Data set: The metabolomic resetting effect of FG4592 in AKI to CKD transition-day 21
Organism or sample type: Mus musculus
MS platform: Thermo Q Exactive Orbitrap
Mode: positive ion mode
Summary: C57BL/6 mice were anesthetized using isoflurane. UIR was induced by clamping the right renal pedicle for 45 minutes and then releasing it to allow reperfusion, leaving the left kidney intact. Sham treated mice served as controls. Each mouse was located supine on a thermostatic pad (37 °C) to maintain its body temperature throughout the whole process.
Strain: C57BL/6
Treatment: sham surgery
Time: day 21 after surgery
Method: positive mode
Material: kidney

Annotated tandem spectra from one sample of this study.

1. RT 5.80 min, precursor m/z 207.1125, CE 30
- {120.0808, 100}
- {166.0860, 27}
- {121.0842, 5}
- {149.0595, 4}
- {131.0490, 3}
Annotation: C11H15N2O2+; most likely C11H14N2O2 as [M+H]+. No structure assigned. Class: Carboxylic acids and derivatives.
Assigned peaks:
  120.0808: C8H10N+
  149.0595: C9H9O2+
  166.0860: C9H12NO2+
Structure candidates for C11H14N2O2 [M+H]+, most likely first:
  CC(=N)NC(Cc1ccccc1)C(=O)O (in silico): 20%
  not listed: 80%

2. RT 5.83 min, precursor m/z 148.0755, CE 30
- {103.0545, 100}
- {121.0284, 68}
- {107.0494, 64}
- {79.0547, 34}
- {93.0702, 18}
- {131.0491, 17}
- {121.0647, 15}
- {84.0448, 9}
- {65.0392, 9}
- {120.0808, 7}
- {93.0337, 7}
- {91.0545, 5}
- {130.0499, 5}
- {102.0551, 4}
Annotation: Ion formula C9H10NO+; adduct and structure open.
Assigned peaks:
  65.0392: C5H5+
  79.0547: C6H7+
  84.0448: C4H6NO+
  91.0545: C7H7+
  93.0337: C6H5O+
  93.0702: C7H9+
  103.0545: C8H7+
  107.0494: C7H7O+
  120.0808: C8H10N+
  121.0647: C8H9O+
  131.0491: C9H7O+

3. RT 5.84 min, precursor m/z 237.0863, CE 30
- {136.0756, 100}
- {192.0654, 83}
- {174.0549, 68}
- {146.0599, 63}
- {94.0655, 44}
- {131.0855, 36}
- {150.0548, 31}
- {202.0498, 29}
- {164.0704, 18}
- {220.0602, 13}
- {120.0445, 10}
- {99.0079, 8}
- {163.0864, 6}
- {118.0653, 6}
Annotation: Formylkynurenine, C11H12N2O4, [M+H]+, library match (level 2). SMILES NC(CC(=O)c1ccccc1NC=O)C(=O)O. Class: Organooxygen compounds.
Assigned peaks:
  94.0655: C6H8N+
  99.0079: C4H3O3+
  118.0653: C8H8N+
  120.0445: C7H6NO+ (piece *c1ccccc1NC=O)
  136.0756: C8H10NO+
  146.0599: C9H8NO+
  150.0548: C8H8NO2+ (piece *C(=O)c1ccccc1NC=O)
  163.0864: C9H11N2O+
  164.0704: C9H10NO2+ (piece *CC(=O)c1ccccc1NC=O)
  174.0549: C10H8NO2+
  192.0654: C10H10NO3+
  202.0498: C11H8NO3+
  220.0602: C11H10NO4+

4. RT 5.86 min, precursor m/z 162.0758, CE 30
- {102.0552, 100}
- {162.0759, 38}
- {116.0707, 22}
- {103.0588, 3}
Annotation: C6H12NO4+; most likely C6H11NO4 as [M+H]+. No structure assigned. Class: Carboxylic acids and derivatives.
Assigned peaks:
  102.0552: C4H8NO2+
  116.0707: C5H10NO2+
  162.0759: C6H12NO4+ precursor
Structure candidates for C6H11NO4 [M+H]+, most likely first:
  2-(ethylamino)butanedioic acid, CCNC(CC(=O)O)C(=O)O: 26%
  not listed: 74%

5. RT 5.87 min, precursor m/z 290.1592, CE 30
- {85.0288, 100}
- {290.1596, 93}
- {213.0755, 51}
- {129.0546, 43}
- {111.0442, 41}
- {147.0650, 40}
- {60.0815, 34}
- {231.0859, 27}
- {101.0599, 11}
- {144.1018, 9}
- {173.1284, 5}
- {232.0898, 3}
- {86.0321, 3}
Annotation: CAR 6:1;O2, C13H23NO6, [M+H]+ (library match). Belongs to acylcarnitine.
Assigned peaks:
  60.0815: C3H10N+
  85.0288: C4H5O2+
  111.0442: C6H7O2+
  129.0546: C6H9O3+
  144.1018: C7H14NO2+
  213.0755: C10H13O5+
  231.0859: C10H15O6+
  290.1596: C13H24NO6+ precursor

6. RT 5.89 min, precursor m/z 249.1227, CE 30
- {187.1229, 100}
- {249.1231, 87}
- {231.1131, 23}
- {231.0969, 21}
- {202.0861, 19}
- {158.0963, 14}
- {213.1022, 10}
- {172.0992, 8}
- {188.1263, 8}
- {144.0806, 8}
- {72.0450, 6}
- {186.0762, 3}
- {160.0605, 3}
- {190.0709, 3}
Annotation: C13H17N2O3+; most likely C13H16N2O3 as [M+H]+. No structure assigned.
Assigned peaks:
  72.0450: C3H6NO+
  144.0806: C10H10N+
  158.0963: C11H12N+
  187.1229: C12H15N2+
  202.0861: C12H12NO2+
  213.1022: C13H13N2O+
  231.1131: C13H15N2O2+
  249.1231: C13H17N2O3+ precursor

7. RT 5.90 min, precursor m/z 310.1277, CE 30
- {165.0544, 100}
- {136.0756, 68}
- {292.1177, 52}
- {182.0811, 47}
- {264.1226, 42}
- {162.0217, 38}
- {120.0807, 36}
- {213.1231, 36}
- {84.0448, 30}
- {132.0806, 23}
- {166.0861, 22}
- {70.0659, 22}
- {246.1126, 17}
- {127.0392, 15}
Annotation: Ion formula C15H20NO6+; adduct and structure open. Class: Carboxylic acids and derivatives.
Assigned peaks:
  70.0659: C4H8N+
  84.0448: C4H6NO+
  120.0807: C8H10N+
  127.0392: C6H7O3+
  132.0806: C9H10N+
  136.0756: C8H10NO+
  165.0544: C9H9O3+
  166.0861: C9H12NO2+
  182.0811: C9H12NO3+
  246.1126: C14H16NO3+
  292.1177: C15H18NO5+

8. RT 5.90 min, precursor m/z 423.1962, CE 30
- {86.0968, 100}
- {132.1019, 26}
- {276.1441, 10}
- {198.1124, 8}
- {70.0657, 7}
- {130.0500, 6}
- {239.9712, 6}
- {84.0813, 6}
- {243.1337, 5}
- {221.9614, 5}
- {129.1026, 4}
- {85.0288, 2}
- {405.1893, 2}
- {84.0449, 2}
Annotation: C17H31N2O10+; most likely C17H30N2O10 as [M+H]+. No structure assigned. Class: Carboxylic acids and derivatives.
Assigned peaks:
  70.0657: C4H8N+
  84.0813: C5H10N+
  86.0968: C5H12N+
  129.1026: C6H13N2O+
  130.0500: C5H8NO3+
  132.1019: C6H14NO2+
  198.1124: C10H16NO3+
  243.1337: C11H19N2O4+
  276.1441: C12H22NO6+

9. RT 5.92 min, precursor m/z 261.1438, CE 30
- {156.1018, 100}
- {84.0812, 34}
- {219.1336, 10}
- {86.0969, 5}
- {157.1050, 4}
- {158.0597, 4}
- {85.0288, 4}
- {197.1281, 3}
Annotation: C11H21N2O5+; most likely C11H20N2O5 as [M+H]+. No structure assigned. Class: Carboxylic acids and derivatives.
Assigned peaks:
  84.0812: C5H10N+
  86.0969: C5H12N+
  156.1018: C8H14NO2+
  219.1336: C9H19N2O4+
Structure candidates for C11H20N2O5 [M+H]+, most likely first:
  CC(=O)NC(CCCCNC(=O)C(C)O)C(=O)O (in silico): 13%
  not listed: 87%

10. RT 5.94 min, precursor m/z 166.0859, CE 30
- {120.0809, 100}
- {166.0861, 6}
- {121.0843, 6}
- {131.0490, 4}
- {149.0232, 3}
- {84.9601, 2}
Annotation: Ion formula C9H12NO2+; adduct and structure open.
Assigned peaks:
  120.0809: C8H10N+
  166.0861: C9H12NO2+ precursor

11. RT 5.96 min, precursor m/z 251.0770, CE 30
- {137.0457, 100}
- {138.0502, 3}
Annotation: C10H11N4O4+; most likely C10H10N4O4 as [M+H]+. No structure assigned.
Assigned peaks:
  137.0457: C5H5N4O+
Structure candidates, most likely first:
  O=c1[nH]cnc2c1ncn2C1OC(CO)=CC1O as [M+H]+: 10%
  O=c1[nH]cnc2c1ncn2C1C=C(O)C(CO)O1 as [M+H]+ (in silico): 5%
  Inosine, O=c1nc[nH]c2c1ncn2C1OC(CO)C(O)C1O as [M+H-H2O]+: 3%
  not listed: 82%

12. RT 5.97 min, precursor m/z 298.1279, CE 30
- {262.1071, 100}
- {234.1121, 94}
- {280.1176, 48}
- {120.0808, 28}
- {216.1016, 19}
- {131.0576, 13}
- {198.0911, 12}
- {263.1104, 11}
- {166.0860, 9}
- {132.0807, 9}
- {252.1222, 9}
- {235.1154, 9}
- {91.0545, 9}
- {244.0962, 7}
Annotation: C14H20NO6+; most likely C14H19NO6 as [M+H]+. No structure assigned. Class: Carboxylic acids and derivatives.
Assigned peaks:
  91.0545: C7H7+
  120.0808: C8H10N+
  132.0807: C9H10N+
  166.0860: C9H12NO2+
  198.0911: C13H12NO+
  216.1016: C13H14NO2+
  234.1121: C13H16NO3+
  262.1071: C14H16NO4+
Structure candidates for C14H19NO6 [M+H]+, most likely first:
  O=C(O)C(Cc1ccccc1)NCC1(O)OCC(O)C1O: 24%
  O=C(O)C(Cc1ccccc1)NCC(=O)C(O)C(O)CO: 19%
  not listed: 57%

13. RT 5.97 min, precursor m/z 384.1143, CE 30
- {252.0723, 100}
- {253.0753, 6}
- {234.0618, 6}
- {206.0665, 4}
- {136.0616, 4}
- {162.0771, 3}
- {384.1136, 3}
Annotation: S-N6-succinyladenosine, C14H17N5O8, [M+H]+, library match (level 2). SMILES O=C(O)CC(Nc1ncnc2c1ncn2C1OC(CO)C(O)C1O)C(=O)O. Compound class: Nucleosides, nucleotides, and analogues / Purine nucleosides.
Assigned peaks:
  206.0665: C7H12NO6+
  252.0723: C8H14NO8+
  384.1136: C14H18N5O8+ precursor

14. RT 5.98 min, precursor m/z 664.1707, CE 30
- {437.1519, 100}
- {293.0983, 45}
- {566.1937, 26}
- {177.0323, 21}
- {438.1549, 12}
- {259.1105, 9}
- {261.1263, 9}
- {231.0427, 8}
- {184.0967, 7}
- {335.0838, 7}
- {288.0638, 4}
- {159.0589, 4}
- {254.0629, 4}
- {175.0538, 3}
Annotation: No annotation.

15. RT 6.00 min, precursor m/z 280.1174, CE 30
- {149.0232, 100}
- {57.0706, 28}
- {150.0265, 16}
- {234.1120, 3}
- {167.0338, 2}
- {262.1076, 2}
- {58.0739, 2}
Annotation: Ion formula C14H18NO5+; adduct and structure open.
Assigned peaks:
  57.0706: C4H9+
  149.0232: C8H5O3+

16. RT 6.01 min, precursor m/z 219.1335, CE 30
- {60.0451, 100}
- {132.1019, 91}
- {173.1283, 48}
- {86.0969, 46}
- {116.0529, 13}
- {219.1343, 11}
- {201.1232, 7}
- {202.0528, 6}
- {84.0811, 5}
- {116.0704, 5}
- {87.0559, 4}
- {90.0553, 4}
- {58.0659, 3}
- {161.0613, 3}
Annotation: Putatively Serylleucine (C9H18N2O4, [M+H]+): CC(C)CC(NC(=O)C(N)CO)C(=O)O A positional isomer or stereoisomer could give the same spectrum. Compound class: Organic acids and derivatives / Carboxylic acids and derivatives.
Assigned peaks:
  60.0451: C2H6NO+
  86.0969: C5H12N+
  87.0559: C3H7N2O+
  90.0553: C3H8NO2+
  132.1019: C6H14NO2+
  173.1283: C8H17N2O2+
  201.1232: C9H17N2O3+
  219.1343: C9H19N2O4+ precursor

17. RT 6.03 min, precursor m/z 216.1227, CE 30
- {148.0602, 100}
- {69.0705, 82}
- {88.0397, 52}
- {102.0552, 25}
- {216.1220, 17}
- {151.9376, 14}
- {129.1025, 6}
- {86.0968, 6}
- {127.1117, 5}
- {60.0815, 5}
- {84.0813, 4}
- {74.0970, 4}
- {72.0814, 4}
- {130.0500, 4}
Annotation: C10H18NO4+; most likely C10H17NO4 as [M+H]+. No structure assigned. Class: Carboxylic acids and derivatives.
Assigned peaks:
  60.0815: C3H10N+
  69.0705: C5H9+
  72.0814: C4H10N+
  74.0970: C4H12N+
  84.0813: C5H10N+
  86.0968: C5H12N+
  88.0397: C3H6NO2+
  102.0552: C4H8NO2+
  127.1117: C8H15O+
  148.0602: C5H10NO4+
  216.1220: C10H18NO4+ precursor

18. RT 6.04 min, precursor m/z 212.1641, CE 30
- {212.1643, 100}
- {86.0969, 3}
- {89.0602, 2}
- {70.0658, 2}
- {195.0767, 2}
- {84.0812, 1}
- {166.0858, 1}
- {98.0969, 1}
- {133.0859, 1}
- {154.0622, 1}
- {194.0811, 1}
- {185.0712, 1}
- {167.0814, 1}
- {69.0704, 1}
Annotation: Ion formula C12H22NO2+; adduct and structure open.
Assigned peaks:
  69.0704: C5H9+
  70.0658: C4H8N+
  84.0812: C5H10N+
  86.0969: C5H12N+
  98.0969: C6H12N+
  212.1643: C12H22NO2+ precursor

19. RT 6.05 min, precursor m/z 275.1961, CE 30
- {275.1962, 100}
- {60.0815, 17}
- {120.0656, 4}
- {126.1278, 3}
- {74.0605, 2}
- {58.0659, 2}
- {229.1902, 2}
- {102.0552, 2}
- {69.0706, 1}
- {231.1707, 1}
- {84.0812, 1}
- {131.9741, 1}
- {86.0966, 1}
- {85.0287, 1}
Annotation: Ion formula C13H27N2O4+; adduct and structure open. Class: Carboxylic acids and derivatives.
Assigned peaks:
  58.0659: C3H8N+
  60.0815: C3H10N+
  69.0706: C5H9+
  74.0605: C3H8NO+
  84.0812: C5H10N+
  85.0287: C4H5O2+
  86.0966: C5H12N+
  102.0552: C4H8NO2+
  120.0656: C4H10NO3+
  126.1278: C8H16N+
  231.1707: C11H23N2O3+
  275.1962: C13H27N2O4+ precursor

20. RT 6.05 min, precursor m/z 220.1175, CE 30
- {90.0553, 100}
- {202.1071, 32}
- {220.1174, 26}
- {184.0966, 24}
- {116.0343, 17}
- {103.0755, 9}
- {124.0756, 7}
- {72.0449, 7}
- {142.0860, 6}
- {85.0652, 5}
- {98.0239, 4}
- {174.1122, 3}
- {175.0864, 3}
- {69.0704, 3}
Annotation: Putatively pantothenic acid (C9H17NO5, [M+H]+): CC(C)(CO)C(O)C(=O)NCCC(=O)O Stereochemistry is not determined. Belongs to Organooxygen compounds.
Assigned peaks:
  69.0704: C5H9+
  72.0449: C3H6NO+
  85.0652: C5H9O+
  90.0553: C3H8NO2+
  98.0239: C4H4NO2+
  103.0755: C5H11O2+ (piece *C(O)C(C)(C)CO)
  116.0343: C4H6NO3+ (piece *C(=O)NCCC(=O)O)
  124.0756: C7H10NO+
  142.0860: C7H12NO2+
  174.1122: C8H16NO3+
  184.0966: C9H14NO3+
  202.1071: C9H16NO4+
  220.1174: C9H18NO5+ precursor

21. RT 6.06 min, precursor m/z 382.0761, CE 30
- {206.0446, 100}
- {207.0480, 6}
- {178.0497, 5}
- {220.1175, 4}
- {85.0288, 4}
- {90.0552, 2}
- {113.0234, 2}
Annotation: C16H16NO10+; most likely C16H15NO10 as [M+H]+. No structure assigned. Class: Organooxygen compounds.
Assigned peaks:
  178.0497: C9H8NO3+
  206.0446: C10H8NO4+

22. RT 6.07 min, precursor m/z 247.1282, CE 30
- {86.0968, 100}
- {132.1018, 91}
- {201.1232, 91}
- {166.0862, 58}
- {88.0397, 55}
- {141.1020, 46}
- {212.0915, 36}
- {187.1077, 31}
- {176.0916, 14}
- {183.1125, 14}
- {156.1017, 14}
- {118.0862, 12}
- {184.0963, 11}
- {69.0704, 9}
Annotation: C10H18N2O5, seen as [M+H]+. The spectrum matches aspartylleucine, CC(C)CC(NC(=O)C(N)CC(=O)O)C(=O)O (MSI level 2). Isomers are not excluded. Belongs to Carboxylic acids and derivatives.
Assigned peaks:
  69.0704: C5H9+
  86.0968: C5H12N+
  88.0397: C3H6NO2+
  132.1018: C6H14NO2+
  141.1020: C7H13N2O+
  156.1017: C8H14NO2+
  166.0862: C9H12NO2+
  183.1125: C9H15N2O2+
  184.0963: C9H14NO3+
  187.1077: C8H15N2O3+
  201.1232: C9H17N2O3+
  212.0915: C10H14NO4+

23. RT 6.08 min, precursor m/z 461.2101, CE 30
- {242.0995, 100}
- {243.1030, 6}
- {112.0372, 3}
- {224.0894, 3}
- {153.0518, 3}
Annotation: Ion formula C18H34N2NaO10+; adduct and structure open.
Assigned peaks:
  242.0995: C9H17NNaO5+

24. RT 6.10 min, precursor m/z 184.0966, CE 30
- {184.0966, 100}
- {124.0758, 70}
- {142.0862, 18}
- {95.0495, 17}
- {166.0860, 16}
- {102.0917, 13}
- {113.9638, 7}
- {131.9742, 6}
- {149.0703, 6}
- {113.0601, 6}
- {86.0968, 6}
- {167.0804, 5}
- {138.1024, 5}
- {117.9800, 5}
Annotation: Ion formula C9H14NO3+; adduct and structure open.
Assigned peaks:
  86.0968: C5H12N+
  95.0495: C6H7O+
  102.0917: C5H12NO+
  113.0601: C6H9O2+
  124.0758: C7H10NO+
  142.0862: C7H12NO2+
  166.0860: C9H12NO2+
  184.0966: C9H14NO3+ precursor

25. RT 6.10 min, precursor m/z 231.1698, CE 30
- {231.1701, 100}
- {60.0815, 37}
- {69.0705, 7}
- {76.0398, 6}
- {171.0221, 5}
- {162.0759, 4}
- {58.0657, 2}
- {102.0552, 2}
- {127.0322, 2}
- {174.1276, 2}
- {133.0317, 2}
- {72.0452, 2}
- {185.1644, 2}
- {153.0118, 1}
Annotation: Ion formula C11H23N2O3+; adduct and structure open. Class: Carboxylic acids and derivatives.
Assigned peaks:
  58.0657: C3H8N+
  60.0815: C3H10N+
  69.0705: C5H9+
  72.0452: C3H6NO+
  76.0398: C2H6NO2+
  102.0552: C4H8NO2+
  185.1644: C10H21N2O+
  231.1701: C11H23N2O3+ precursor

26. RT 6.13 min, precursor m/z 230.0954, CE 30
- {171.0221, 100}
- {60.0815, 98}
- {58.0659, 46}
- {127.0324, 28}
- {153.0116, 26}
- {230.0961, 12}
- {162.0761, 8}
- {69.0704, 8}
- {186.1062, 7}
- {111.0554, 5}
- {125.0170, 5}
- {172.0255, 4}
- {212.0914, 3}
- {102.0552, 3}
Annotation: Ion formula C9H16N3O2S+; adduct and structure open.
Assigned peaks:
  58.0659: C3H8N+
  60.0815: C3H10N+
  69.0704: C5H9+
  111.0554: C5H7N2O+
  125.0170: C5H5N2S+
  127.0324: C5H7N2S+
  153.0116: C6H5N2OS+
  171.0221: C6H7N2O2S+
  186.1062: C8H16N3S+
  230.0961: C9H16N3O2S+ precursor

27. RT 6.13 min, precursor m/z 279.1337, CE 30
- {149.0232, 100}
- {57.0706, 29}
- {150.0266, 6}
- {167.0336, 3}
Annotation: Ion formula C14H19N2O4+; adduct and structure open.
Assigned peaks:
  57.0706: C4H9+
  149.0232: C8H5O3+

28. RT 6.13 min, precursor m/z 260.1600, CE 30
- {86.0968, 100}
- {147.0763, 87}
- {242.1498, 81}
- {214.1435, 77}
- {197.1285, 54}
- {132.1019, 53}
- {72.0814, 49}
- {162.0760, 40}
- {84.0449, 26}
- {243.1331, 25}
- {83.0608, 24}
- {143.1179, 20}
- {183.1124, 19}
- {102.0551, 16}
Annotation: C11H22N3O4+; most likely C11H21N3O4 as [M+H]+. No structure assigned. Class: Carboxylic acids and derivatives.
Assigned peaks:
  72.0814: C4H10N+
  83.0608: C4H7N2+
  84.0449: C4H6NO+
  86.0968: C5H12N+
  102.0551: C4H8NO2+
  132.1019: C6H14NO2+
  143.1179: C7H15N2O+
  147.0763: C5H11N2O3+
  162.0760: C6H12NO4+
  183.1124: C9H15N2O2+
  197.1285: C10H17N2O2+
  242.1498: C11H20N3O3+
Structure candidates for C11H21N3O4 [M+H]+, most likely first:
  Gln-Ile, CCC(C)C(NC(=O)C(N)CCC(N)=O)C(=O)O: 6%
  Gln-Leu, CC(C)CC(NC(=O)C(N)CCC(N)=O)C(=O)O: 5%
  not listed: 89%

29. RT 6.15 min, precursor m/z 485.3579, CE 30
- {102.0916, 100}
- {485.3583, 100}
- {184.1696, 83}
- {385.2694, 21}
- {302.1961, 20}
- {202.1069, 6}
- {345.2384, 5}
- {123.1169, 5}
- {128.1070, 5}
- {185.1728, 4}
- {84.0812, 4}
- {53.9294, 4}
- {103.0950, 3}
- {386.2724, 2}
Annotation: C26H49N2O6+; most likely C26H48N2O6 as [M+H]+. No structure assigned. Class: Piperidines.
Assigned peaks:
  84.0812: C5H10N+
  102.0916: C5H12NO+
  123.1169: C9H15+
  128.1070: C7H14NO+
  184.1696: C11H22NO+
  302.1961: C15H28NO5+
  345.2384: C17H33N2O5+
  385.2694: C20H37N2O5+
  485.3583: C26H49N2O6+ precursor
Structure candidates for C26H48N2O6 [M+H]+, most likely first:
  CC1(C)CC(OC(=O)CCC(=O)OC2CC(C)(C)N(CCO)C(C)(C)C2)CC(C)(C)N1CCO: 49%
  CCON1C(C)(C)CC(OC(=O)CCC(=O)OC2CC(C)(C)N(OCC)C(C)(C)C2)CC1(C)C: 5%
  not listed: 46%

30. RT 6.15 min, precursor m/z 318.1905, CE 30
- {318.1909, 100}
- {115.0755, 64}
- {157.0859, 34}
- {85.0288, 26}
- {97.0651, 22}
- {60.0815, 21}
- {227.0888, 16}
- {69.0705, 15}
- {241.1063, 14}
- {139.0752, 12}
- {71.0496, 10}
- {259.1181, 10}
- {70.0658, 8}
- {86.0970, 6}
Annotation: Fragments are those of a acylcarnitine. Mass fits CAR 8:1;O2, C15H27NO6, as [M+H]+.
Assigned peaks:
  60.0815: C3H10N+
  69.0705: C5H9+
  70.0658: C4H8N+
  71.0496: C4H7O+
  85.0288: C4H5O2+
  86.0970: C5H12N+
  97.0651: C6H9O+
  115.0755: C6H11O2+
  139.0752: C8H11O2+
  157.0859: C8H13O3+
  259.1181: C12H19O6+
  318.1909: C15H28NO6+ precursor

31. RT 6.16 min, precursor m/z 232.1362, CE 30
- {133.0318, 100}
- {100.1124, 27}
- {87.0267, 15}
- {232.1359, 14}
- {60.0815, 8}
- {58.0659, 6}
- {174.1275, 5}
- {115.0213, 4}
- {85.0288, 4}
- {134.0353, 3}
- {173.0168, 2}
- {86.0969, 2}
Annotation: Tentative composition C11H22NO2S+.
Assigned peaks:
  58.0659: C3H8N+
  60.0815: C3H10N+
  87.0267: C4H7S+
  100.1124: C6H14N+
  115.0213: C5H7OS+
  133.0318: C5H9O2S+
  232.1359: C11H22NO2S+ precursor

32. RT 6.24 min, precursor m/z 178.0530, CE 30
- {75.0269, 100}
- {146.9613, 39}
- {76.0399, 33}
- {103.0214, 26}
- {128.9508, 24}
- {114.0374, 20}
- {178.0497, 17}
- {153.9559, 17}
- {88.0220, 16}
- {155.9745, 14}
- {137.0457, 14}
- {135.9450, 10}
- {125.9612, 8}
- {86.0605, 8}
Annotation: C6H12NO3S+; most likely C6H11NO3S as [M+H]+. No structure assigned. Class: Carboxylic acids and derivatives.
Assigned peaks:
  75.0269: C3H7S+
  76.0399: C2H6NO2+
  86.0605: C4H8NO+
  88.0220: C3H6NS+
  103.0214: C4H7OS+
  114.0374: C5H8NS+

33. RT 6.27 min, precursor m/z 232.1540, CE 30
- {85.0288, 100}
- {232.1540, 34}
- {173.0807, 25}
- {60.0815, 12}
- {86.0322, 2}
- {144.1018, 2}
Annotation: C11H21NO4, seen as [M+H]+: CAR 4:0. (acylcarnitine).
Assigned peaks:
  60.0815: C3H10N+
  85.0288: C4H5O2+
  144.1018: C7H14NO2+
  173.0807: C8H13O4+
  232.1540: C11H22NO4+ precursor
